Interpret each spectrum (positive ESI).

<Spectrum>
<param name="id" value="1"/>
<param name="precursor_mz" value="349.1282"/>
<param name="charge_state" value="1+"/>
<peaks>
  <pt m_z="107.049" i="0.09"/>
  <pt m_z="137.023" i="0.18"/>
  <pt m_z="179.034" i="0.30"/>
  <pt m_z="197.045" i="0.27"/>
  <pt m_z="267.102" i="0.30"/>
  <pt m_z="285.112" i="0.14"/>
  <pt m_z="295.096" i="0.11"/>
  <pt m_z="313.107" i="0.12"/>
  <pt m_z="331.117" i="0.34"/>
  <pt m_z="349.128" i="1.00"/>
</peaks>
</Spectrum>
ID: The ion is C18H21O7+. Estimated probability 0.98. RT 276 s.
Peaks: 349.128 C18H21O7+ (precursor) | 331.117 C18H19O6+ (H2O lost) | 313.107 C18H17O5+ (2 H2O lost) | 295.096 C18H15O4+ (3 H2O lost) | 285.112 C17H17O4+ (CH2O2 + H2O lost) | 267.102 C17H15O3+ (CH6O4 lost) | 197.045 C9H9O5+ (C9H12O2 lost) | 179.034 C9H7O4+ (C9H14O3 lost) | 137.023 C7H5O3+ | 107.049 C7H7O+

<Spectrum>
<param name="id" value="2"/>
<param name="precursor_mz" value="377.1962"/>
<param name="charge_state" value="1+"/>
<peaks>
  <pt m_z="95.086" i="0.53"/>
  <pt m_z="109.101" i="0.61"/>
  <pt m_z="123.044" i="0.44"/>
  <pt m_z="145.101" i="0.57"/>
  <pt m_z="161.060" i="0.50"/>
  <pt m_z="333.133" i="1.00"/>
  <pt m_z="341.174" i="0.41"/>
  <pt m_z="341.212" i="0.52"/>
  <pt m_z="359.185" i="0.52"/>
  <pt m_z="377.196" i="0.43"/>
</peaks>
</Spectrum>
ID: The ion is C21H29O6+. Estimated probability 0.98. RT 277 s.
Peaks: 377.196 C21H29O6+ (precursor) | 359.185 C21H27O5+ (H2O lost) | 341.174 C21H25O4+ (2 H2O lost) | 333.133 C18H21O6+ (C3H8 lost) | 161.060 C10H9O2+ | 145.101 C11H13+ | 123.044 C7H7O2+ | 109.101 C8H13+ | 95.086 C7H11+

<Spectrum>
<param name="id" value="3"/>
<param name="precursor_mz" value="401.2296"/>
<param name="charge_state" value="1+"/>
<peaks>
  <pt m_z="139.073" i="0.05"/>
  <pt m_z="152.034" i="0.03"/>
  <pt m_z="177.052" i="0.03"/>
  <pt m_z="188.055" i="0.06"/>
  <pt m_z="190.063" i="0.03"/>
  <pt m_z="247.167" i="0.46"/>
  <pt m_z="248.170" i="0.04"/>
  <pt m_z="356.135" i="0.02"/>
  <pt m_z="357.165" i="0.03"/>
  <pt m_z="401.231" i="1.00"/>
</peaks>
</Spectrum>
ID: C22H34NaO5+; most likely C22H34O5 as [M+Na]+. No structure assigned. Estimated probability 0.94. RT 280 s.
Peaks: 401.231 C22H34NaO5+ (precursor) | 247.167 C14H24NaO2+ (C8H10O3 lost) | 177.052 C8H10NaO3+ | 139.073 C6H12NaO2+

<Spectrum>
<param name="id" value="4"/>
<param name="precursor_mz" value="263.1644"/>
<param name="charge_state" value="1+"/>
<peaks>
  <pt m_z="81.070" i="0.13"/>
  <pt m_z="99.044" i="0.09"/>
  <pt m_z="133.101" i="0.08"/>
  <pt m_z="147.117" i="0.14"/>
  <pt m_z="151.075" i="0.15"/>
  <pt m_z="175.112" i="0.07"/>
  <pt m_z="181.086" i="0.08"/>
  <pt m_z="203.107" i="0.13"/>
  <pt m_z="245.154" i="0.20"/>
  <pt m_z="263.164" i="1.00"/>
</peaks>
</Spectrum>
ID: The ion is C16H23O3+. Estimated probability 0.99. RT 278 s.
Peaks: 263.164 C16H23O3+ (precursor) | 245.154 C16H21O2+ (H2O lost) | 203.107 C13H15O2+ (C3H8O lost) | 181.086 C10H13O3+ (C6H10 lost) | 175.112 C12H15O+ (C4H8O2 lost) | 151.075 C9H11O2+ (C7H12O lost) | 147.117 C11H15+ (C5H8O3 lost) | 133.101 C10H13+ (C6H10O3 lost) | 99.044 C5H7O2+ (C11H16O lost) | 81.070 C6H9+ (C10H14O3 lost)

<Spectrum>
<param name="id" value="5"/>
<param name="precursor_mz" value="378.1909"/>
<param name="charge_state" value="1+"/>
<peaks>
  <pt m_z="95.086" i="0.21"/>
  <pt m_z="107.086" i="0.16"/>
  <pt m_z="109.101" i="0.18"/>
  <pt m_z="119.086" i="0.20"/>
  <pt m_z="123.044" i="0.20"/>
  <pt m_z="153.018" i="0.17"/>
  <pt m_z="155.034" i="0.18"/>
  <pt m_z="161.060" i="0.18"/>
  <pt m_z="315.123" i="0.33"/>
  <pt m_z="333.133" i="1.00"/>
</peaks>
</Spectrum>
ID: C20H28NO6+; most likely C20H24O6 as [M+NH4]+. No structure assigned. Estimated probability 0.96. RT 276 s.
Possible structures for C20H24O6 [M+NH4]+ (probability): Triptolide, CC(C)C12OC1C1OC13C1(C)CCC4=C(COC4=O)C1CC1OC13C2O, p=0.25 | something else, p=0.75
Peaks: 333.133 C18H21O6+ (C2H7N lost) | 315.123 C18H19O5+ (C2H9NO lost) | 161.060 C10H9O2+ | 155.034 C7H7O4+ | 153.018 C7H5O4+ | 123.044 C7H7O2+ | 119.086 C9H11+ | 109.101 C8H13+ | 107.086 C8H11+ | 95.086 C7H11+

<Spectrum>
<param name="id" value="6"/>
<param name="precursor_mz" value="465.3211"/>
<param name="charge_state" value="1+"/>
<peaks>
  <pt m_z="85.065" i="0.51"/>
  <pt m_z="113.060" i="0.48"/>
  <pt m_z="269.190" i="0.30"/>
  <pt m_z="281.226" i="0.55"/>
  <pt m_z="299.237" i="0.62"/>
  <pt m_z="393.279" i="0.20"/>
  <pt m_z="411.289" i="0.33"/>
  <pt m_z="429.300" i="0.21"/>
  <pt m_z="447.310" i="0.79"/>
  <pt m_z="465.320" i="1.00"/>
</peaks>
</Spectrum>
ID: The ion is C27H45O6+. Class: Steroids and steroid derivatives. Estimated probability 1.00. RT 276 s.
Peaks: 465.320 C27H45O6+ (precursor) | 447.310 C27H43O5+ (H2O lost) | 429.300 C27H41O4+ (2 H2O lost) | 411.289 C27H39O3+ (3 H2O lost) | 393.279 C27H37O2+ (H8O4 lost) | 299.237 C21H31O+ (C6H14O5 lost) | 113.060 C6H9O2+ | 85.065 C5H9O+

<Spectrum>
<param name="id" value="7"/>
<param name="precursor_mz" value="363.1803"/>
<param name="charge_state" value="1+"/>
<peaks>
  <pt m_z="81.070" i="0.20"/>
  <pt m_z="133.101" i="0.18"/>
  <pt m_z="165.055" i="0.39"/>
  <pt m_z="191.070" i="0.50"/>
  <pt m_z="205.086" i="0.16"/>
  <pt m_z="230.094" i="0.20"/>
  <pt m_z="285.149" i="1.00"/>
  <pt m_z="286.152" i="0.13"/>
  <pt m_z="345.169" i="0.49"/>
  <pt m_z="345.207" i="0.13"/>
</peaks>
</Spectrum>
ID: C20H27O6+; most likely C20H26O6 as [M+H]+. No structure assigned. Estimated probability 0.94. RT 281 s.
Peaks: 345.169 C20H25O5+ (H2O lost) | 285.149 C18H21O3+ (C2H6O3 lost) | 230.094 C14H14O3+• | 205.086 C12H13O3+ (C8H14O3 lost) | 191.070 C11H11O3+ (C9H16O3 lost) | 165.055 C9H9O3+ (C11H18O3 lost) | 133.101 C10H13+ | 81.070 C6H9+

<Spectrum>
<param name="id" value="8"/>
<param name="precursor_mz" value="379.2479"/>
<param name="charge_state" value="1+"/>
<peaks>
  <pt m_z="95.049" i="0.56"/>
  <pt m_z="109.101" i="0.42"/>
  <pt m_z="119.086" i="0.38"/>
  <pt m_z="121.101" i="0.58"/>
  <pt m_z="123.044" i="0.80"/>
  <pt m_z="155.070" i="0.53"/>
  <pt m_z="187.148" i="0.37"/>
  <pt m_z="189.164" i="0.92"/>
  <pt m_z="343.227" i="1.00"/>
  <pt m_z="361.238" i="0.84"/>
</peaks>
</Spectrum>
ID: The ion is C22H35O5+. Estimated probability 1.00. RT 279 s.
Peaks: 361.238 C22H33O4+ (H2O lost) | 343.227 C22H31O3+ (2 H2O lost) | 189.164 C14H21+ (C8H14O5 lost) | 187.148 C14H19+ (C8H16O5 lost) | 155.070 C8H11O3+ | 123.044 C7H7O2+ | 121.101 C9H13+ | 119.086 C9H11+ | 109.101 C8H13+ | 95.049 C6H7O+

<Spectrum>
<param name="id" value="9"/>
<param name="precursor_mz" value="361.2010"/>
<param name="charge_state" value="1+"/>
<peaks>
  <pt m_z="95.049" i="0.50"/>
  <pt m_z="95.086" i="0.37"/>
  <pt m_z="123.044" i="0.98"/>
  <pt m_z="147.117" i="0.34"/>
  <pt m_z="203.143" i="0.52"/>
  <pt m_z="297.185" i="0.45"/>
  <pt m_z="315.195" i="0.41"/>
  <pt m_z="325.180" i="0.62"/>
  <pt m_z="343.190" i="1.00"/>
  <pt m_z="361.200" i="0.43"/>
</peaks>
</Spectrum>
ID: The ion is C21H29O5+. Estimated probability 1.00. RT 278 s.
Peaks: 361.200 C21H29O5+ (precursor) | 343.190 C21H27O4+ (H2O lost) | 325.180 C21H25O3+ (2 H2O lost) | 315.195 C20H27O3+ (CH2O2 lost) | 297.185 C20H25O2+ (CH2O2 + H2O lost) | 203.143 C14H19O+ (C7H10O4 lost) | 147.117 C11H15+ | 123.044 C7H7O2+ | 95.086 C7H11+ | 95.049 C6H7O+

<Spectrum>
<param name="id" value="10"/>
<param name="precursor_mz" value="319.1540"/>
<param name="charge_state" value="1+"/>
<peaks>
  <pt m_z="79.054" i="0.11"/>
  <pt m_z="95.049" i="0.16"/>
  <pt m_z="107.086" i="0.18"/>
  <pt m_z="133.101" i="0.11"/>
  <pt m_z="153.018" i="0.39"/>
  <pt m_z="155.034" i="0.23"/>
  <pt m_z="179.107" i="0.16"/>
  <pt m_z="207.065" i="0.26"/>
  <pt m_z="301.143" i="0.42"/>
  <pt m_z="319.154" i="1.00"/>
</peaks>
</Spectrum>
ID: C18H23O5+; most likely C18H22O5 as [M+H]+. No structure assigned. Estimated probability 0.95. RT 281 s.
Peaks: 319.154 C18H23O5+ (precursor) | 301.143 C18H21O4+ (H2O lost) | 207.065 C11H11O4+ (C7H12O lost) | 179.107 C11H15O2+ (C7H8O3 lost) | 155.034 C7H7O4+ (C11H16O lost) | 153.018 C7H5O4+ (C11H18O lost) | 133.101 C10H13+ (C8H10O5 lost) | 107.086 C8H11+ | 95.049 C6H7O+ | 79.054 C6H7+

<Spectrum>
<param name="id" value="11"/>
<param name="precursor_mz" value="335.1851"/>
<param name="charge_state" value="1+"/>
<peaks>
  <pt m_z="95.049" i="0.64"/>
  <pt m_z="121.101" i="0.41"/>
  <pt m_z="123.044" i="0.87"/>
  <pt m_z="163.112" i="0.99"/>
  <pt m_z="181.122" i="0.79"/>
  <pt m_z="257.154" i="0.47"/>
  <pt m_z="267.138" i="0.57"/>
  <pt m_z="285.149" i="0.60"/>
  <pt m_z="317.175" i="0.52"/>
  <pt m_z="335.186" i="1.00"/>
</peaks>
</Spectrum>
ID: The ion is C19H27O5+. Estimated probability 1.00. RT 280 s.
Peaks: 335.186 C19H27O5+ (precursor) | 317.175 C19H25O4+ (H2O lost) | 285.149 C18H21O3+ (CH6O2 lost) | 267.138 C18H19O2+ (CH8O3 lost) | 257.154 C17H21O2+ (C2H6O3 lost) | 181.122 C11H17O2+ (C8H10O3 lost) | 163.112 C11H15O+ (C8H12O4 lost) | 123.044 C7H7O2+ | 121.101 C9H13+ | 95.049 C6H7O+

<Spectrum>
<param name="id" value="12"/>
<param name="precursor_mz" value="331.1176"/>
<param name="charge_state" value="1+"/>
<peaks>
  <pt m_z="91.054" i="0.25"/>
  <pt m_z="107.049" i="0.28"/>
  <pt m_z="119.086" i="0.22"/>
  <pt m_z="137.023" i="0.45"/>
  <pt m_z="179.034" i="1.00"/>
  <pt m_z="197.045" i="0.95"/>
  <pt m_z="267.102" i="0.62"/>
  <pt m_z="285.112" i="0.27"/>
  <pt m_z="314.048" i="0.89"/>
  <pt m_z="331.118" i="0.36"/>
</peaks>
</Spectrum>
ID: The ion is C18H19O6+. Estimated probability 0.99. RT 277 s.
Peaks: 331.118 C18H19O6+ (precursor) | 285.112 C17H17O4+ (CH2O2 lost) | 267.102 C17H15O3+ (CH2O2 + H2O lost) | 197.045 C9H9O5+ (C9H10O lost) | 179.034 C9H7O4+ (C9H12O2 lost) | 137.023 C7H5O3+ (C11H14O3 lost) | 119.086 C9H11+ | 107.049 C7H7O+ | 91.054 C7H7+

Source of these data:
Source: Alternaria
Mass spectrometer: Q Exactive
Material: fungal culture extract
Extract: ethyl acetate
Time: 3 weeks
Method: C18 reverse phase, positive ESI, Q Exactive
Dataset: Chemical and Genetic Fungal Diversity
Repository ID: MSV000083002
